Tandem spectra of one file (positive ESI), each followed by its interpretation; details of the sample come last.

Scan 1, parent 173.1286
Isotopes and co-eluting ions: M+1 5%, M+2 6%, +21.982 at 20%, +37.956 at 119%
strong (>30%): 76.0764 [C3H10NO+ (loss of C5H7NO)] 130.1227 [C7H16NO+ (loss of HNCO)] 155.1180 [C8H15N2O+ (loss of H2O)] 173.1283 [C8H17N2O2+ (precursor)]
medium (5-30%): 52.9122 68.9844 103.9169
Annotation?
The ion is C8H17N2O2+. (p = 0.98). tR 172 s.

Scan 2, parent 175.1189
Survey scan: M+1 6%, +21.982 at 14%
strong (>30%): 60.0565 70.0660 [C4H8N+ (loss of C2H7N3O2)] 116.0709 [C5H10NO2+ (*CCCC(N)C(=O)O)] 175.1189 [C6H15N4O2+ (precursor)]
medium (5-30%): 61.0404 62.9824 84.0814 112.0870 [C5H10N3+ (loss of CH5NO2)] 115.0392 130.0975 [C5H12N3O+ (loss of CH3NO)] 157.1087 [C6H13N4O+ (loss of H2O)] 158.0926 [C6H12N3O2+ (loss of NH3)]
weak (<5%): 72.0815 [C4H10N+ (loss of C2H5N3O2)] 97.0290 130.0872
Annotation?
Neutral formula C6H14N4O2 ([M+H]+); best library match Arginine, SMILES N=C(N)NCCCC(N)C(=O)O. Class: Organic acids and derivatives / Carboxylic acids and derivatives. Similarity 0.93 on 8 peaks. tR 17 s.

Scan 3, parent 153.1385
strong (>30%): 153.1386 [C9H17N2+ (precursor)]
weak (<5%): 70.9345 111.0924 [C6H11N2+ (loss of C3H6)] 124.0991
What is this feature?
The ion is C9H17N2+. (p = 0.95). tR 80 s.

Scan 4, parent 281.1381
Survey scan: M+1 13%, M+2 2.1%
strong (>30%): 69.0343 [C4H5O+] 107.0861 [C8H11+ (loss of C7H10O5)] 135.0806 [C9H11O+ (loss of C6H10O4)]
medium (5-30%): 83.0498 [C5H7O+ (loss of C10H14O4)] 85.0290 [C4H5O2+ (loss of C11H16O3)] 104.9928 111.0447 [C6H7O2+ (loss of C9H14O3)] 119.0855 [C9H11+ (loss of C6H10O5)] 238.2093
Identity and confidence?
The ion is C15H21O5+. (p = 1.00). tR 30 s.
Possible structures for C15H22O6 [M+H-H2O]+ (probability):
Cc1ccc(C2OC(CO)C(O)C(C(O)CO)O2)cc1C 0.27
Cc1ccc(C2OCC(O)C(C(O)C(O)CO)O2)cc1C 0.09
Cc1ccc(C2OCC(O)C(C(O)C(O)CO)O2)c(C)c1 0.07
not listed 0.57

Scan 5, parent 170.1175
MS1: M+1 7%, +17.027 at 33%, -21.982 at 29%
strong (>30%): 126.0914 [C7H12NO+ (loss of C2H4O)] 170.1176 [C9H16NO2+ (precursor)]
medium (5-30%): 70.0534 97.0779 100.0309 109.0653 [C7H9O+ (loss of C2H7NO)] 143.8792 152.1077 [C9H14NO+ (loss of H2O)]
Best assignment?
The ion is C9H16NO2+. (p = 0.99). tR 85 s.

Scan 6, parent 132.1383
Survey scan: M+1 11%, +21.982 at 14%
strong (>30%): 86.0971 [C5H12N+ (loss of C2H6O)] 90.0919 [C4H12NO+ (loss of C3H6)] 132.1384 [C7H18NO+ (precursor)]
medium (5-30%): 58.0661 [C3H8N+ (loss of C4H10O)] 72.0814 [C4H10N+ (loss of C3H8O)] 114.0915 114.1281 [C7H16N+ (loss of H2O)] 115.1355
weak (<5%): 100.1125 [C6H14N+ (loss of CH4O)]
Which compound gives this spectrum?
C7H18NO+; most likely C7H17NO as [M+H]+. No structure assigned. (p = 0.79). tR 80 s.
Possible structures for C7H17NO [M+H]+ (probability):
N-methyl-N-propylpropan-1-amine oxide, CCC[N+](C)([O-])CCC (in silico) 0.13
not listed 0.87

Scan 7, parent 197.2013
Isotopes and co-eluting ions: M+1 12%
strong (>30%): 197.2012 [C12H25N2+ (precursor)]
medium (5-30%): 71.0863 [C5H11+ (loss of C7H14N2)] 98.0970 [C6H12N+ (loss of C6H13N)] 100.1126 [C6H14N+ (loss of C6H11N)] 127.1228 [C7H15N2+ (loss of C5H10)]
weak (<5%): 90.0265 140.8591
What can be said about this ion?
The ion is C12H25N2+. (p = 0.99). tR 138 s.

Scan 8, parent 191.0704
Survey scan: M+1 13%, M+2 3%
strong (>30%): 149.0234 [C8H5O3+ (loss of C3H6)]
medium (5-30%): 167.0556
weak (<5%): 169.0352
Best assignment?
The ion is C11H11O3+. (p = 0.99). tR 158 s.
Possible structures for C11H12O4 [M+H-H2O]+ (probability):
2-propoxycarbonylbenzoic acid, CCCOC(=O)c1ccccc1C(=O)O 0.40
not listed 0.60

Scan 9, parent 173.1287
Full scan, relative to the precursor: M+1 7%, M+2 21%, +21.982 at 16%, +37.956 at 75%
strong (>30%): 76.0764 [C3H10NO+ (loss of C5H7NO)] 130.1227 [C7H16NO+ (loss of HNCO)] 155.1177 [C8H15N2O+ (loss of H2O)] 173.1288 [C8H17N2O2+ (precursor)]
Which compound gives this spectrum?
The ion is C8H17N2O2+. (p = 0.98). tR 6 s.

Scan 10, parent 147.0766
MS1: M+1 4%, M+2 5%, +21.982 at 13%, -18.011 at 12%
strong (>30%): 84.0450 [C4H6NO+ (loss of CH5NO2)] 130.0500 [C5H8NO3+ (loss of NH3)]
medium (5-30%): 101.0714 [C4H9N2O+ (loss of CH2O2)] 147.0764 [C5H11N2O3+ (precursor)]
Annotation?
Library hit: Glutamine; C5H10N2O3; [M+H]+; N=C(O)CCC(N)C(=O)O. (Carboxylic acids and derivatives). tR 10 s.

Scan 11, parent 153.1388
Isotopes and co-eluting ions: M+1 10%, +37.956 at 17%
strong (>30%): 153.1386 [C9H17N2+ (precursor)]
weak (<5%): 72.0815 [C4H10N+ (loss of C5H7N)] 83.0612 [C4H7N2+ (loss of C5H10)] 124.0999
Annotation?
The ion is C9H17N2+. (p = 0.98). tR 174 s.

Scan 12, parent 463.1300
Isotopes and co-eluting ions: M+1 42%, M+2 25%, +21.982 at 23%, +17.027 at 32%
strong (>30%): 91.0580 [C4H11S+] 223.0634 225.0428 299.0616 [C16H13NO3S+•]
medium (5-30%): 73.0476 167.0554 227.0222 281.0519 285.0089 [C12H6F3NO2S+•] 355.0680 [C19H14FNO3S+•] 359.0280
weak (<5%): 283.0311
Which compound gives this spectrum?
Ion formula probably C23H22F3N2O3S+. Class: Organooxygen compounds. (p = 0.90). tR 117 s.

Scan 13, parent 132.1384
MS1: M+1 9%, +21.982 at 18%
strong (>30%): 86.0971 [C5H12N+ (loss of C2H6O)] 90.0919 [C4H12NO+ (loss of C3H6)] 132.1384 [C7H18NO+ (precursor)]
medium (5-30%): 72.0817 [C4H10N+ (loss of C3H8O)] 100.1126 [C6H14N+ (loss of CH4O)] 114.0917 114.1281 [C7H16N+ (loss of H2O)] 115.1363
weak (<5%): 58.0661 [C3H8N+ (loss of C4H10O)] 60.9591
What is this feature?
C7H18NO+; most likely C7H17NO as [M+H]+. No structure assigned. Class: Organonitrogen compounds. (p = 0.79). tR 59 s.
Possible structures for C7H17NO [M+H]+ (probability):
N-methyl-N-propylpropan-1-amine oxide, CCC[N+](C)([O-])CCC (in silico) 0.13
not listed 0.87

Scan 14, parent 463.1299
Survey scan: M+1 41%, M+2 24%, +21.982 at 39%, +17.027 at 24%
strong (>30%): 223.0635 225.0428 299.0616 [C16H13NO3S+•]
medium (5-30%): 73.0476 91.0580 [C4H11S+] 167.0554 227.0228 285.0096 355.0696 [C19H10F3N2O2+ (loss of C4H12OS)]
weak (<5%): 281.0506 283.0307 359.0278
Which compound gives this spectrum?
Ion formula probably C23H22F3N2O3S+. Class: Organooxygen compounds. (p = 0.90). tR 92 s.

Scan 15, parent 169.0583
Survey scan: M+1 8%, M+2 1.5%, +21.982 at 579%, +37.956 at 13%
strong (>30%): 151.0479 [C5H8N2NaO2+ (loss of H2O)] 152.0317 [C5H7NNaO3+ (loss of NH3)]
medium (5-30%): 102.1345 124.0369 [C4H7NNaO2+ (loss of CH3NO)] 169.0586 [C5H10N2NaO3+ (precursor)]
Identity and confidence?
[M+Na]+ of C5H10N2O3: Glutamine, NC(=O)CCC(N)C(=O)O. (p = 0.94). tR 12 s.
Possible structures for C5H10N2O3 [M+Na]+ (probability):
Glutamine, NC(=O)CCC(N)C(=O)O 0.94
not listed 0.06

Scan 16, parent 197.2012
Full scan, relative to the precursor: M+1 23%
strong (>30%): 197.2014 [C12H25N2+ (precursor)]
medium (5-30%): 71.0864 [C5H11+ (loss of C7H14N2)] 98.0968 [C6H12N+ (loss of C6H13N)] 100.1126 [C6H14N+ (loss of C6H11N)] 127.1232 [C7H15N2+ (loss of C5H10)]
weak (<5%): 65.0831
Identity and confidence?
The ion is C12H25N2+. (p = 0.99). tR 117 s.

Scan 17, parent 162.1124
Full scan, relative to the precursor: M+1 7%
strong (>30%): 162.1124 [C7H16NO3+ (precursor)]
medium (5-30%): 60.0817 [C3H10N+ (loss of C4H6O3)] 103.0394 [C4H7O3+ (loss of C3H9N)]
weak (<5%): 85.0291 [C4H5O2+ (loss of C3H11NO)] 102.0918 [C5H12NO+ (loss of C2H4O2)]
Annotation?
The ion is C7H16NO3+. (p = 1.00). tR 11 s.

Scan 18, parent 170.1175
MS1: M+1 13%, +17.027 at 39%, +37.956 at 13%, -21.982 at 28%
strong (>30%): 170.1174 [C9H16NO2+ (precursor)]
medium (5-30%): 95.0497 [C6H7O+ (loss of C3H9NO)] 107.0867 [C8H11+ (loss of CH5NO2)] 126.0915 [C7H12NO+ (loss of C2H4O)] 152.1067 [C9H14NO+ (loss of H2O)] 163.0707
Identity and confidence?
The ion is C9H16NO2+. (p = 1.00). tR 53 s.

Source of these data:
Sample origin: Homo sapiens
MS platform: Thermo Scientific Q Exactive Orbitrap
Method: lipidomics positive mode
Time: 12 months after transplantation
Treatment: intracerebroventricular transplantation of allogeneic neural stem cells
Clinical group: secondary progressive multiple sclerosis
Material: cerebrospinal fluid
Sample: time group: FU12
Dataset: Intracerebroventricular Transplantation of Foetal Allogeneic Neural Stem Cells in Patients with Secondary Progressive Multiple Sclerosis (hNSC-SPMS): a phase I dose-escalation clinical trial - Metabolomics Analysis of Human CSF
